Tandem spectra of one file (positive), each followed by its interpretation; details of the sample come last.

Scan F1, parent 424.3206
strong (>30%): 312.196 [C20H26NO2+ loss of C8H16]
medium (5-30%): 396.327 [C27H42NO+ loss of CO] 294.184 [C20H24NO+ loss of C8H18O] 313.199 355.265 [C24H35O2+ loss of C4H7N] 258.069 295.193 241.109 424.322 [precursor] 314.209
weak (<5%): 296.198 224.108 [C15H14NO+] 226.216 [C14H28NO+ loss of C14H14O] 240.103 336.232 190.029 397.333 422.331 354.247 223.101 90.976 356.268 353.236 182.934 95.084 249.231 366.284 258.038
Interpretation: Formula only (level 4): ion C28H42NO2+; adduct uncertain. Retention 33.8 min.

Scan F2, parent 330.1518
strong (>30%): 330.153 [precursor]
medium (5-30%): 190.032 312.142 [C19H22NOS+ loss of H2O] 137.006 [C7H5OS+ loss of C12H19NO] 191.039 [C10H9NOS+•] 246.058 [C13H12NO2S+ loss of C6H12] 222.005 302.158 [C18H24NOS+ loss of CO] 194.154 [C12H20NO+ loss of C7H4OS] 184.076 [C12H10NO+ loss of C7H14OS]
weak (<5%): 178.032 [C9H8NOS+ loss of C10H16O] 313.145 204.048 [C11H10NOS+ loss of C8H14O] 120.045 [C7H6NO+] 246.004 202.087 [C12H12NO2+ loss of C7H12S] 234.004 175.087 192.046 266.064 245.051 217.056 235.011 228.048 [C13H10NOS+ loss of C6H14O] 100.022 [C4H6NS+] 322.003 230.027 [C12H8NO2S+ loss of C7H16] 102.037 [C4H8NS+]
Interpretation: Ion C19H24NO2S+, likely [M+H]+ of C19H23NO2S; structure open. Retention 30.1 min.

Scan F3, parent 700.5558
strong (>30%): 89.060 [C4H9O2+] 133.086 [C6H13O3+]
medium (5-30%): 177.113 [C8H17O4+] 85.101 [C6H13+] 71.085 [C5H11+] 221.139 [C10H21O5+] 73.065 [C4H9O+] 87.044 [C4H7O2+] 313.309 325.063 83.085 [C6H11+] 326.073 314.316 111.118 117.090 [C6H13O2+] 113.133 [C8H17+] 134.090 265.040 225.259
weak (<5%): 99.117 [C7H15+] 90.063 283.176 [C12H27O7+] 307.057 265.166 371.228 175.096 127.148 357.334
Interpretation: Ion C36H78NO11+, likely [M+NH4]+ of C36H74O11; structure open. Retention 32.9 min.
Structure candidates for C36H74O11 [M+NH4]+, most likely first: 0.50 CCCCCCCCCCCCCCCCOCCOCCOCCOCCOCCOCCOCCOCCOCCOCCO | 0.50 something else

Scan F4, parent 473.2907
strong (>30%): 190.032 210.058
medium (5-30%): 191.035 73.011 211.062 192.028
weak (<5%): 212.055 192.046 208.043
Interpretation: Unknown. Retention 37.6 min.

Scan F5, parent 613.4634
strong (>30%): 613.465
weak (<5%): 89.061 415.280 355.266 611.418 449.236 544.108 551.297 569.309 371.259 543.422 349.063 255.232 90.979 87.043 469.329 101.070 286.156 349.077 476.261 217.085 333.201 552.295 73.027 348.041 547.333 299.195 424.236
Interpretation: No annotation. Retention 34.1 min.

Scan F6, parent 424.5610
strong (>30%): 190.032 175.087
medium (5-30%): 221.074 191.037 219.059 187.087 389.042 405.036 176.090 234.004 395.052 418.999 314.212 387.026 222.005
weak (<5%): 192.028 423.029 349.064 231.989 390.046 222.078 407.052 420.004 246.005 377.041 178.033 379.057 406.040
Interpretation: Unassigned. Retention 31.1 min.

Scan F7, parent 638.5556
strong (>30%): 89.060 283.263 [C18H35O2+] 85.102 [C6H13+] 226.952 133.086
medium (5-30%): 71.085 [C5H11+] 73.065 [C4H9O+] 298.973 230.985 99.117 [C7H15+] 284.265 229.216 [C14H29O2+] 309.280 [C20H37O2+] 239.150 [C10H23O6+] 57.070 [C4H9+] 283.174 [C12H27O7+] 243.232 [C15H31O2+] 199.206 [C13H27O+] 467.359 [C24H51O8+ loss of C11H25N] 301.213 90.978 273.242 [C16H33O3+] 311.297 312.296 97.100 158.965 507.404 177.115
Interpretation: Ion C35H76NO8+, likely [M+NH4]+ of C35H72O8; structure open. Retention 38.4 min.

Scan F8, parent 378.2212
strong (>30%): 105.070 [C8H9+] 300.175 [C22H22N+ loss of C6H6] 234.004
medium (5-30%): 196.112 [C14H14N+ loss of C14H14] 260.020 378.222 [precursor] 180.081 [C13H10N+ loss of C15H18] 194.097 [C14H12N+ loss of C14H16] 106.073 301.179 261.999 190.032 120.044
weak (<5%): 243.059 137.005 191.039 227.040 233.019 284.145 274.159 178.033 273.152 217.043 285.153 235.007 230.029 181.085 289.010
Interpretation: Ion C28H28N+, likely [M+H]+ of C28H27N; structure open. Retention 30.2 min.
Structure candidates for C28H27N [M+H]+, most likely first: 0.16 4-(1-phenylethyl)-N-[4-(1-phenylethyl)phenyl]aniline, CC(c1ccccc1)c1ccc(Nc2ccc(C(C)c3ccccc3)cc2)cc1 | 0.05 2-(1-phenylethyl)-N-[2-(1-phenylethyl)phenyl]aniline, CC(c1ccccc1)c1ccccc1Nc1ccccc1C(C)c1ccccc1 | 0.79 something else

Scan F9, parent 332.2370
strong (>30%): 332.238 [precursor] 220.112 [C16H14N+ loss of C8H16]
medium (5-30%): 221.116
weak (<5%): 260.145 [C19H18N+ loss of C5H12] 312.233 261.150 190.033
Interpretation: Ion C24H30N+, likely [M+H]+ of C24H29N; structure open. Retention 31.9 min.
Structure candidates for C24H29N [M+H]+, most likely first: 0.18 N-[4-(2,4,4-trimethylpentan-2-yl)phenyl]naphthalen-1-amine, CC(C)(C)CC(C)(C)c1ccc(Nc2cccc3ccccc23)cc1 | 0.82 something else

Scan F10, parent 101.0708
strong (>30%): 59.060 [C2H7N2+ loss of C2H2O]
medium (5-30%): 74.096 58.065 [C3H8N+ loss of HNCO] 98.984 72.081
weak (<5%): 60.044 [C2H6NO+ loss of C2H3N] 80.974
Interpretation: Ion C4H9N2O+, likely [M+H]+ of C4H8N2O; structure open. Retention 37.1 min.

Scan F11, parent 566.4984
strong (>30%): 89.060 71.086 [C5H11+] 226.952 85.101 [C6H13+]
medium (5-30%): 90.976 133.086 73.065 [C4H9O+] 158.964 221.139 99.117 [C7H15+] 239.000 142.168 269.964 72.089 177.112 271.962 86.106 117.092 [C6H13O2+] 141.163 [C10H21+] 239.152 127.148 [C9H19+] 497.358 229.218 409.314 247.056 267.176 101.071 394.997
Interpretation: Ion C31H68NO7+, likely [M+NH4]+ of C31H64O7; structure open. Class: Organooxygen compounds. Retention 35.8 min.
Structure candidates for C31H64O7 [M+NH4]+, most likely first: 0.10 CCCCCCCCCCOCCOCCOCCOCCOCCOCCOCCCCCCCCC (in silico) | 0.90 something else

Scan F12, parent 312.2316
strong (>30%): 312.232 [precursor] 226.123 [C15H16NO+ loss of C6H14] 210.128 [C15H16N+ loss of C6H14O] 240.139 [C16H18NO+ loss of C5H12] 224.144 [C16H18N+ loss of C5H12O]
medium (5-30%): 186.092 [C12H12NO+ loss of C9H18] 71.085 [C5H11+] 254.153 [C17H20NO+ loss of C4H10] 225.115 227.128 212.108 [C14H14NO+ loss of C7H16] 224.108 238.159 [C17H20N+ loss of C4H10O] 241.142 85.102 [C6H13+] 196.112 [C14H14N+ loss of C7H16O] 190.033 239.131 211.101 182.097 [C13H12N+ loss of C8H18O] 211.132 225.147 310.218 266.192 98.097 [C6H12N+] 198.094 199.967 93.058 [C6H7N+•]
Interpretation: Ion C21H30NO+, likely [M+H]+ of C21H29NO; structure open. Retention 31.6 min.

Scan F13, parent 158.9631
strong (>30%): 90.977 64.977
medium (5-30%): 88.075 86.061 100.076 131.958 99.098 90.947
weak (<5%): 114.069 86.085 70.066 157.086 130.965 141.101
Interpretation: Not annotated. Retention 38.0 min.

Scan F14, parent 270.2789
strong (>30%): 270.279 [precursor] 71.085 [C5H11+ loss of C12H25NO] 158.154 [C9H20NO+ loss of C8H16]
medium (5-30%): 57.070 [C4H9+] 72.089 178.032
weak (<5%): 159.159 74.061
Interpretation: Ion C17H36NO+, likely [M+H]+ of C17H35NO; structure open. Retention 30.1 min.
Structure candidates for C17H35NO [M+H]+, most likely first: 0.17 N,N-bis(2-ethylhexyl)formamide, CCCCC(CC)CN(C=O)CC(CC)CCCC | 0.06 N,N-dioctylformamide, CCCCCCCCN(C=O)CCCCCCCC | 0.04 N-octylnonanamide, CCCCCCCCNC(=O)CCCCCCCC | 0.73 something else

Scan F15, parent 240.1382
strong (>30%): 240.139 [precursor] 225.116 [C15H15NO+•] 226.122 [C15H16NO+ loss of CH2]
medium (5-30%): 210.092 [C14H12NO+ loss of C2H6] 108.044 [C6H6NO+ loss of C10H12] 227.126 197.120
weak (<5%): 224.107 [C15H14NO+ loss of CH4] 184.075 [C12H10NO+ loss of C4H8] 186.092 211.098 198.128
Interpretation: Ion formula C16H18NO+; adduct and structure open. Retention 30.0 min.

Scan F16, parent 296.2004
strong (>30%): 210.128 [C15H16N+ loss of C5H10O] 226.123 [C15H16NO+ loss of C5H10] 225.115 [C15H15NO+•] 296.201 [precursor] 186.091 [C12H12NO+ loss of C8H14]
medium (5-30%): 98.097 [C6H12N+ loss of C14H14O] 240.139 [C16H18NO+ loss of C4H8] 227.127 211.131 224.108 [C15H14NO+ loss of C5H12] 209.120 [C15H15N+•] 93.057 [C6H7N+•] 210.092 [C14H12NO+ loss of C6H14] 200.107 [C13H14NO+ loss of C7H12] 138.128 [C9H16N+ loss of C11H10O] 184.076 [C12H10NO+ loss of C8H16] 180.175 [C12H22N+ loss of C8H4O] 187.095
weak (<5%): 57.070 241.142 71.085 182.097 150.091 147.081 211.098 198.127 224.144 134.096
Interpretation: Best ion formula, uncertain: C20H26NO+. Retention 30.4 min.

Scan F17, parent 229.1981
strong (>30%): 71.085 [C5H11+ loss of C9H18S] 61.011 [C2H5S+ loss of C12H24]
medium (5-30%): 57.069 [C4H9+ loss of C10H20S] 85.101 [C6H13+ loss of C8H16S] 90.976 121.967 75.025 83.085 [C6H11+ loss of C8H18S] 229.200 [precursor] 119.975
weak (<5%): 69.069 [C5H9+ loss of C9H20S] 72.089 63.006 58.073 131.962 108.044 62.930 118.967 116.971
Interpretation: Ion formula C14H29S+; adduct and structure open. Retention 34.0 min.
Structure candidates for C14H28S [M+H]+, most likely first: 0.12 1-ethenylsulfanyldodecane, C=CSCCCCCCCCCCCC | 0.88 something else

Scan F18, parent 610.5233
strong (>30%): 89.060 71.085 [C5H11+] 85.101 [C6H13+]
medium (5-30%): 133.086 215.201 [C13H27O2+] 226.953 127.149 [C9H19+] 608.420 177.113 335.219 229.216 [C14H29O2+] 545.365 309.277 141.166 607.422 451.087 90.064 221.139 161.117 [C8H17O3+] 73.065 [C4H9O+] 99.116 259.223 273.245 135.003
weak (<5%): 101.072 266.996 355.069 117.092 [C6H13O2+]
Interpretation: Ion C33H72NO8+, likely [M+NH4]+ of C33H68O8; structure open. Retention 35.6 min.
Structure candidates for C33H68O8 [M+NH4]+, most likely first: 0.12 CCCCCCCCCCOCCOCCOCCOCCOCCOCCOCCOCCCCCCCCC (in silico) | 0.88 something else

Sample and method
Sample origin: Pseudomonas aeruginosa
MS platform: maXis
Preparation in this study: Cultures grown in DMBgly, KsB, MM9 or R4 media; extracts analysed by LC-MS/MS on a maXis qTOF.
Run details: strain: TUEPA; medium: DMBgly
Title: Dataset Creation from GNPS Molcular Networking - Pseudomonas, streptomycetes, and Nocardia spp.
